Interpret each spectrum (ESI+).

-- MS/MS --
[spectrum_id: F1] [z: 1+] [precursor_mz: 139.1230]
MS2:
50.9597; 5 | 75.0746; 5 | 97.0760; 42 (C5H9N2+ loss of C3H6) | 98.0473; 10 | 98.0964; 58 (C6H12N+ loss of C2H3N)
102.9958; 5 | 103.9357; 4 | 111.0917; 100 (C6H11N2+ loss of C2H4) | 115.8437; 5 | 121.0285; 9
122.0965; 19 (C8H12N+ loss of NH3) | 124.0993; 17 | 130.0334; 6 | 139.1230; 59 (C8H15N2+ precursor)
Interpretation: Composition C8H15N2+; not identified further. Eluted at 328 s.

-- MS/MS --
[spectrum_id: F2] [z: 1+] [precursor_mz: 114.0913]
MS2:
70.0651; 3 | 72.0807; 100 (C4H10N+ loss of C2H2O) | 86.0600; 6 (C4H8NO+ loss of C2H4) | 86.0963; 7 (C5H12N+ loss of CO) | 96.0807; 24 (C6H10N+ loss of H2O)
97.0841; 25
Interpretation: Likely formula C6H11NO ([M+H]+, ion C6H12NO+). Eluted at 330 s.

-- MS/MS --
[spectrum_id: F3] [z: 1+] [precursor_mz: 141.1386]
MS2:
70.0651; 8 (C4H8N+ loss of C4H9N) | 86.0963; 2 | 96.0808; 45 (C6H10N+ loss of C2H7N) | 97.0760; 19 (C5H9N2+ loss of C3H8) | 98.0964; 36 (C6H12N+ loss of C2H5N)
100.1120; 9 (C6H14N+ loss of C2H3N) | 111.0917; 12 (C6H11N2+ loss of C2H6) | 112.0995; 83 | 113.1073; 4 | 124.1121; 100 (C8H14N+ loss of NH3)
141.1385; 6 (C8H17N2+ precursor)
Interpretation: Likely formula C8H16N2 ([M+H]+, ion C8H17N2+). Eluted at 332 s.

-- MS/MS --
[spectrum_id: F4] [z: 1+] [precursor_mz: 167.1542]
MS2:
64.9318; 1 | 69.0715; 1 | 122.0966; 1 (C8H12N+ loss of C2H7N) | 124.1124; 2 (C8H14N+ loss of C2H5N) | 125.0822; 2
125.1073; 11 (C7H13N2+ loss of C3H6) | 126.1277; 4 (C8H16N+ loss of C2H3N) | 138.1148; 1 | 139.0866; 2 | 139.1230; 13 (C8H15N2+ loss of C2H4)
140.0815; 1 | 149.0960; 2 | 150.1277; 1 (C10H16N+ loss of NH3) | 167.1543; 100 (C10H19N2+ precursor)
Interpretation: Composition C10H19N2+; not identified further. Eluted at 335 s.

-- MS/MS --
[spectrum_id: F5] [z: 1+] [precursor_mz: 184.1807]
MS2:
96.0808; 24 (C6H10N+ loss of C4H12N2) | 98.0964; 23 (C6H12N+ loss of C4H10N2) | 106.0368; 10 | 113.1073; 100 (C6H13N2+ loss of C4H9N) | 115.1438; 5
126.1105; 6 | 126.1277; 12 (C8H16N+ loss of C2H6N2) | 132.8818; 5 | 139.1231; 90 (C8H15N2+ loss of C2H7N) | 140.1071; 20
141.1386; 6 (C8H17N2+ loss of C2H5N) | 166.1228; 7 | 166.1418; 12 | 167.1543; 32 (C10H19N2+ loss of NH3)
Interpretation: Composition C10H22N3+; not identified further. Eluted at 340 s.

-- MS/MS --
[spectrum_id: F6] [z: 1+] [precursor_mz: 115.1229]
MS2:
72.0807; 50 (C4H10N+ loss of C2H5N) | 73.0841; 2 | 86.0838; 26 | 87.0916; 11 (C4H11N2+ loss of C2H4) | 98.0964; 100 (C6H12N+ loss of NH3)
Interpretation: Likely formula C6H14N2 ([M+H]+, ion C6H15N2+). Eluted at 347 s.

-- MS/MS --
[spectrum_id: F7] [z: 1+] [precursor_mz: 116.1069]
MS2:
56.9834; 5 | 57.0522; 5 | 70.0653; 8 (C4H8N+ loss of C2H6O) | 72.0807; 100 (C4H10N+ loss of C2H4O) | 78.9096; 6
85.0621; 6 | 98.0964; 91 (C6H12N+ loss of H2O) | 99.0551; 9 | 99.0997; 21 | 105.0647; 6
Interpretation: Composition C6H14NO+; not identified further. Eluted at 348 s.

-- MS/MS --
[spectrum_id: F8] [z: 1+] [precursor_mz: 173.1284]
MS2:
70.0424; 3 | 70.0651; 14 (C4H8N+) | 87.0917; 100 (C4H11N2+ loss of C4H6O2) | 100.1122; 5 (C6H14N+ loss of C2H3NO2) | 109.0728; 3
111.0441; 8 | 111.0917; 15 (C6H11N2+ loss of C2H6O2) | 114.0913; 10 (C6H12NO+ loss of C2H5NO) | 141.1017; 6 (C7H13N2O+ loss of CH4O) | 155.0702; 47
155.1179; 48 (C8H15N2O+ loss of H2O) | 156.0890; 4 | 156.1021; 7 (C8H14NO2+ loss of NH3) | 167.1983; 4
Interpretation: Likely formula C8H16N2O2 ([M+H]+, ion C8H17N2O2+). Eluted at 356 s.

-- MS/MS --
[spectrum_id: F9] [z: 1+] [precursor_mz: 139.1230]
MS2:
55.0599; 4 | 58.0619; 4 | 83.9966; 4 | 96.0551; 5 | 96.0807; 12 (C6H10N+ loss of C2H5N)
97.0098; 6 | 97.0761; 27 (C5H9N2+ loss of C3H6) | 98.0964; 59 (C6H12N+ loss of C2H3N) | 111.0691; 5 | 111.0917; 100 (C6H11N2+ loss of C2H4)
116.8542; 5 | 122.0965; 19 (C8H12N+ loss of NH3) | 124.0994; 11 | 139.1229; 59 (C8H15N2+ precursor)
Interpretation: Composition C8H15N2+; not identified further. Eluted at 362 s.

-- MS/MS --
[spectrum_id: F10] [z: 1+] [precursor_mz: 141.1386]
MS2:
70.0651; 6 (C4H8N+ loss of C4H9N) | 96.0808; 41 (C6H10N+ loss of C2H7N) | 97.0760; 12 (C5H9N2+ loss of C3H8) | 98.0964; 32 (C6H12N+ loss of C2H5N) | 100.1121; 6 (C6H14N+ loss of C2H3N)
111.0917; 6 (C6H11N2+ loss of C2H6) | 112.0995; 45 | 113.1074; 2 | 124.1121; 100 (C8H14N+ loss of NH3) | 141.1386; 15 (C8H17N2+ precursor)
Interpretation: Likely formula C8H16N2 ([M+H]+, ion C8H17N2+). Eluted at 366 s.

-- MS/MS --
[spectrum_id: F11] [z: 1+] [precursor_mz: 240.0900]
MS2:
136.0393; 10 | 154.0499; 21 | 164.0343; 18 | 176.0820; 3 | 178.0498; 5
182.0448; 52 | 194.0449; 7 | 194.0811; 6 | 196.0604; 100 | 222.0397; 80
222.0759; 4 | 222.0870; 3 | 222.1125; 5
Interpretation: No annotation. Eluted at 373 s.

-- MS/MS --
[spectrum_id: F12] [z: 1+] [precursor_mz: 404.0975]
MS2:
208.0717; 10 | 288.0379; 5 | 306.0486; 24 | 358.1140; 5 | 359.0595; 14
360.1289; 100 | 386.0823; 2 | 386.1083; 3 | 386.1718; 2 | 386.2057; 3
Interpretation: Not annotated. Eluted at 377 s.

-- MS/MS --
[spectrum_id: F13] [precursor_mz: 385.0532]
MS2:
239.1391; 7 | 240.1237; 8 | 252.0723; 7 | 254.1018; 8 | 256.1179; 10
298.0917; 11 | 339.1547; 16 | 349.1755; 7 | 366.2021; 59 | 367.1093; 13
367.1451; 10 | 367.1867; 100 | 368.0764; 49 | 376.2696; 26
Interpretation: Unknown. Eluted at 381 s.

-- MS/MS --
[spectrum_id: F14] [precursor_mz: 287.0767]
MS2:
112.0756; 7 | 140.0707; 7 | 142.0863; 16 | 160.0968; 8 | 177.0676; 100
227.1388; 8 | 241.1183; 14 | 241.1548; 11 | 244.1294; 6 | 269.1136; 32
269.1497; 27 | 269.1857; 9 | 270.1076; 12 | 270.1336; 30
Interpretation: Not annotated. Eluted at 382 s.

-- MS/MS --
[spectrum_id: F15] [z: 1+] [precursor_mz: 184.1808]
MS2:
63.0612; 4 | 70.9885; 4 | 96.0807; 19 (C6H10N+ loss of C4H12N2) | 98.0964; 24 (C6H12N+ loss of C4H10N2) | 113.1073; 100 (C6H13N2+ loss of C4H9N)
126.1278; 8 (C8H16N+ loss of C2H6N2) | 137.1004; 4 | 139.1230; 63 (C8H15N2+ loss of C2H7N) | 141.1389; 6 (C8H17N2+ loss of C2H5N) | 156.0759; 4
166.0868; 6 | 166.0975; 8 | 166.1418; 6 | 167.1543; 13 (C10H19N2+ loss of NH3)
Interpretation: Composition C10H22N3+; not identified further. Eluted at 383 s.

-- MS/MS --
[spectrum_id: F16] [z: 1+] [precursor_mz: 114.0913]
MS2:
70.0651; 5 (C4H8N+ loss of C2H4O) | 72.0807; 100 (C4H10N+ loss of C2H2O) | 77.9268; 2 | 79.0541; 4 (C6H7+ loss of H2O + NH3) | 86.0600; 51 (C4H8NO+ loss of C2H4)
86.0963; 6 (C5H12N+ loss of CO) | 96.0807; 48 (C6H10N+ loss of H2O) | 97.0647; 4 (C6H9O+ loss of NH3) | 97.0841; 30
Interpretation: Composition C6H12NO+; not identified further. Eluted at 385 s.

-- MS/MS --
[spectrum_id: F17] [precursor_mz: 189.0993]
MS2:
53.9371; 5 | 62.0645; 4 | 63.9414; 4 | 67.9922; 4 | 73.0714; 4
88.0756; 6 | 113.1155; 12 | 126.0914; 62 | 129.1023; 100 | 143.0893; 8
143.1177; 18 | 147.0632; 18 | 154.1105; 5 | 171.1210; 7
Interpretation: No confident match or formula. Eluted at 412 s.

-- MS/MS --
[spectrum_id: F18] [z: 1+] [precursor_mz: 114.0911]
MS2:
59.0740; 4 | 69.0697; 5 (C5H9+ loss of CH3NO) | 72.0808; 100 (C4H10N+ loss of C2H2O) | 74.9498; 4 | 79.0541; 21 (C6H7+ loss of H2O + NH3)
86.0600; 68 (C4H8NO+ loss of C2H4) | 86.0966; 11 (C5H12N+ loss of CO) | 93.0602; 4 | 96.0808; 89 (C6H10N+ loss of H2O) | 97.0649; 17 (C6H9O+ loss of NH3)
97.0842; 29
Interpretation: Composition C6H12NO+; not identified further. Eluted at 416 s.

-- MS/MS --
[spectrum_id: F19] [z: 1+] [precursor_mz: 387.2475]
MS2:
227.1754; 3 | 228.1593; 2 | 337.2119; 29 (C18H29N2O4+ loss of CH6O2) | 338.2154; 7 | 355.2227; 32 (C18H31N2O5+ loss of CH4O)
356.2261; 5 | 369.2379; 100 (C19H33N2O5+ loss of H2O) | 370.2416; 17
Interpretation: Likely formula C19H34N2O6 ([M+H]+, ion C19H35N2O6+). Eluted at 417 s.
Chance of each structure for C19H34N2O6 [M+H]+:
  COC(=O)CCCCC(=O)NCCCCCCNC(=O)CCCCC(=O)O (in silico) (14%)
  none of these (86%)

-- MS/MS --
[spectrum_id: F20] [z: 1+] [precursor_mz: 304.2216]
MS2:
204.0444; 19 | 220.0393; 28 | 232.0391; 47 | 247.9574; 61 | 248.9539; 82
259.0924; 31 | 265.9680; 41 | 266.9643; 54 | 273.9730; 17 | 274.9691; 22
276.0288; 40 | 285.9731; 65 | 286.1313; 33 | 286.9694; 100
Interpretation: No confident match or formula. Eluted at 431 s.

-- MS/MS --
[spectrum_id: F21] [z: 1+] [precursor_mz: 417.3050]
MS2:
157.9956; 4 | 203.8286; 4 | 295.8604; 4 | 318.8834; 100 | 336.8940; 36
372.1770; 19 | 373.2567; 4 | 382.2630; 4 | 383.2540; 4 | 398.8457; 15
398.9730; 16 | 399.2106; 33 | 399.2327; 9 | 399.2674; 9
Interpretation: Unknown. Eluted at 433 s.

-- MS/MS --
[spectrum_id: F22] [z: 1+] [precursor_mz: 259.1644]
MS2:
114.0914; 25 (C6H12NO+) | 128.0707; 10 (C6H10NO2+) | 224.1284; 6 (C12H18NO3+ loss of H2O + NH3) | 241.1550; 13 (C12H21N2O3+ loss of H2O) | 242.1388; 100 (C12H20NO4+ loss of NH3)
Interpretation: Likely formula C12H22N2O4 ([M+H]+, ion C12H23N2O4+). Eluted at 449 s.
Chance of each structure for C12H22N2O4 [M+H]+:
  NC(=O)CCCCC(=O)NCCCCCC(=O)O (in silico) (12%)
  none of these (88%)

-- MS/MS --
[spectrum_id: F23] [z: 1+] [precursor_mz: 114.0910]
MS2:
58.9582; 4 | 59.0064; 5 | 72.0807; 100 (C4H10N+ loss of C2H2O) | 79.0541; 13 (C6H7+ loss of H2O + NH3) | 86.0600; 63 (C4H8NO+ loss of C2H4)
89.9579; 6 | 96.0807; 85 (C6H10N+ loss of H2O) | 97.0644; 8 (C6H9O+ loss of NH3) | 97.0842; 34 | 99.9941; 5
107.9317; 5 | 108.8961; 6
Interpretation: Composition C6H12NO+; not identified further. Eluted at 449 s.

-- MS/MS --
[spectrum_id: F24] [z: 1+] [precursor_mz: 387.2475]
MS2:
210.1493; 3 | 227.1759; 4 (C12H23N2O2+) | 228.1599; 4 | 242.1756; 3 | 337.2128; 44 (C18H29N2O4+ loss of CH6O2)
338.2162; 5 | 355.2236; 33 (C18H31N2O5+ loss of CH4O) | 356.2271; 5 | 369.2389; 100 (C19H33N2O5+ loss of H2O) | 370.2425; 17
Interpretation: Likely formula C19H34N2O6 ([M+H]+, ion C19H35N2O6+). Eluted at 450 s.
Chance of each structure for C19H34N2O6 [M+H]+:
  COC(=O)CCCCC(=O)NCCCCCCNC(=O)CCCCC(=O)O (in silico) (14%)
  none of these (86%)

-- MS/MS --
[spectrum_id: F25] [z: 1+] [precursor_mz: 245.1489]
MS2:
100.0757; 47 (C5H10NO+) | 100.1120; 2 | 128.0707; 11 (C6H10NO2+) | 181.0973; 5 (C9H13N2O2+ loss of C2H8O2) | 209.1650; 15
210.1126; 7 (C11H16NO3+ loss of H2O + NH3) | 227.1398; 13 (C11H19N2O3+ loss of H2O) | 227.1756; 8 | 228.1230; 100 (C11H18NO4+ loss of NH3)
Interpretation: Composition C11H21N2O4+; not identified further. Eluted at 450 s.

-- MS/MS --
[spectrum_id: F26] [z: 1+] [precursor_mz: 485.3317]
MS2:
210.1495; 18 (C12H20NO2+) | 227.1761; 7 (C12H23N2O2+) | 244.2026; 22 (C12H26N3O2+) | 336.2292; 15 (C18H30N3O3+) | 337.2130; 95 (C18H29N2O4+)
340.2603; 6 (C18H34N3O3+) | 354.2398; 58 (C18H32N3O4+) | 355.2238; 43 (C18H31N2O5+) | 358.2708; 24 (C18H36N3O4+) | 449.3134; 5 (C24H41N4O4+ loss of 2 H2O)
450.2977; 8 (C24H40N3O5+ loss of H2O + NH3) | 467.3242; 100 (C24H43N4O5+ loss of H2O) | 468.3078; 97 (C24H42N3O6+ loss of NH3) | 485.3347; 18 (C24H45N4O6+ precursor)
Interpretation: Likely formula C24H44N4O6 ([M+H]+, ion C24H45N4O6+). Eluted at 464 s.

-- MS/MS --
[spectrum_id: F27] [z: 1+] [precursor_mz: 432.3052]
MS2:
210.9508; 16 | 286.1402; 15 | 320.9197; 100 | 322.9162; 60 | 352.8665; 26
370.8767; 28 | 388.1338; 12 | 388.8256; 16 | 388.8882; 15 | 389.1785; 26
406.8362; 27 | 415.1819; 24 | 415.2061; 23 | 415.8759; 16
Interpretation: Unknown. Eluted at 465 s.

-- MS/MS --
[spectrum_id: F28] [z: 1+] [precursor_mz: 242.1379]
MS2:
96.0809; 4 (C6H10N+) | 97.0649; 3 | 114.0915; 44 (C6H12NO+) | 115.0754; 3 | 115.0947; 2
128.0707; 4 (C6H10NO2+) | 198.1490; 2 | 206.1178; 9 (C12H16NO2+ loss of 2 H2O) | 210.1492; 71 | 212.1034; 2
214.1637; 4 | 224.0921; 7 | 224.1284; 100 (C12H18NO3+ loss of H2O) | 225.1317; 14
Interpretation: Composition C12H20NO4+; not identified further. Eluted at 470 s.

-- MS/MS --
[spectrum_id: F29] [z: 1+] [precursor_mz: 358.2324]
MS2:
213.1601; 2 | 231.1706; 4 | 241.1551; 3 | 242.1391; 2 | 243.1423; 3
244.2023; 5 (C12H26N3O2+) | 322.2130; 2 | 323.1969; 79 (C17H27N2O4+ loss of H2O + NH3) | 340.2234; 100 (C17H30N3O4+ loss of H2O) | 341.2075; 58 (C17H29N2O5+ loss of NH3)
Interpretation: Likely formula C17H31N3O5 ([M+H]+, ion C17H32N3O5+). Eluted at 473 s.

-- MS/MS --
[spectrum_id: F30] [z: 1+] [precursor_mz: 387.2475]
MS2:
210.1493; 3 | 227.1758; 4 | 228.1598; 3 | 242.1755; 3 | 337.2126; 42 (C18H29N2O4+ loss of CH6O2)
355.2234; 32 (C18H31N2O5+ loss of CH4O) | 369.2387; 100 (C19H33N2O5+ loss of H2O)
Interpretation: Likely formula C19H34N2O6 ([M+H]+, ion C19H35N2O6+). Eluted at 475 s.
Chance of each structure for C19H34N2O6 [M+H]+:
  COC(=O)CCCCC(=O)NCCCCCCNC(=O)CCCCC(=O)O (in silico) (14%)
  none of these (86%)

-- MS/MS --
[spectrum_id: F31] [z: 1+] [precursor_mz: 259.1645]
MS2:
114.0915; 24 (C6H12NO+) | 128.0708; 11 (C6H10NO2+) | 224.1285; 7 (C12H18NO3+ loss of H2O + NH3) | 241.1551; 13 (C12H21N2O3+ loss of H2O) | 242.1390; 100 (C12H20NO4+ loss of NH3)
Interpretation: Likely formula C12H22N2O4 ([M+H]+, ion C12H23N2O4+). Eluted at 482 s.
Chance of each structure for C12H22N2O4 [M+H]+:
  NC(=O)CCCCC(=O)NCCCCCC(=O)O (in silico) (12%)
  none of these (88%)

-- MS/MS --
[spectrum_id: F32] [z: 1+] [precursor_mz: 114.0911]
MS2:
61.8936; 5 | 62.8972; 5 | 64.0776; 4 | 72.0807; 100 (C4H10N+ loss of C2H2O) | 79.0542; 11 (C6H7+ loss of H2O + NH3)
86.0600; 57 (C4H8NO+ loss of C2H4) | 86.0965; 5 (C5H12N+ loss of CO) | 96.0807; 66 (C6H10N+ loss of H2O) | 97.0649; 13 (C6H9O+ loss of NH3) | 97.0842; 31
Interpretation: Composition C6H12NO+; not identified further. Eluted at 482 s.

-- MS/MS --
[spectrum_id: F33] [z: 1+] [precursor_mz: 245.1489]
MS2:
100.0758; 47 (C5H10NO+) | 128.0708; 12 (C6H10NO2+) | 181.0975; 10 (C9H13N2O2+ loss of C2H8O2) | 209.1653; 12 | 210.1129; 7 (C11H16NO3+ loss of H2O + NH3)
227.0854; 3 | 227.1398; 14 (C11H19N2O3+ loss of H2O) | 227.1758; 6 | 228.1233; 100 (C11H18NO4+ loss of NH3) | 228.1610; 2
Interpretation: Composition C11H21N2O4+; not identified further. Eluted at 483 s.

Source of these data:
Source given for the study: environmental samples
Acquired on: LTQ Orbitrap Velos Pro
Microcosm type: abiotic
Treatment: DBNPA biocide
Material: stream water
Setting: West Elk stream
Health: hydraulic fracturing unimpacted
Time: day 0
Study: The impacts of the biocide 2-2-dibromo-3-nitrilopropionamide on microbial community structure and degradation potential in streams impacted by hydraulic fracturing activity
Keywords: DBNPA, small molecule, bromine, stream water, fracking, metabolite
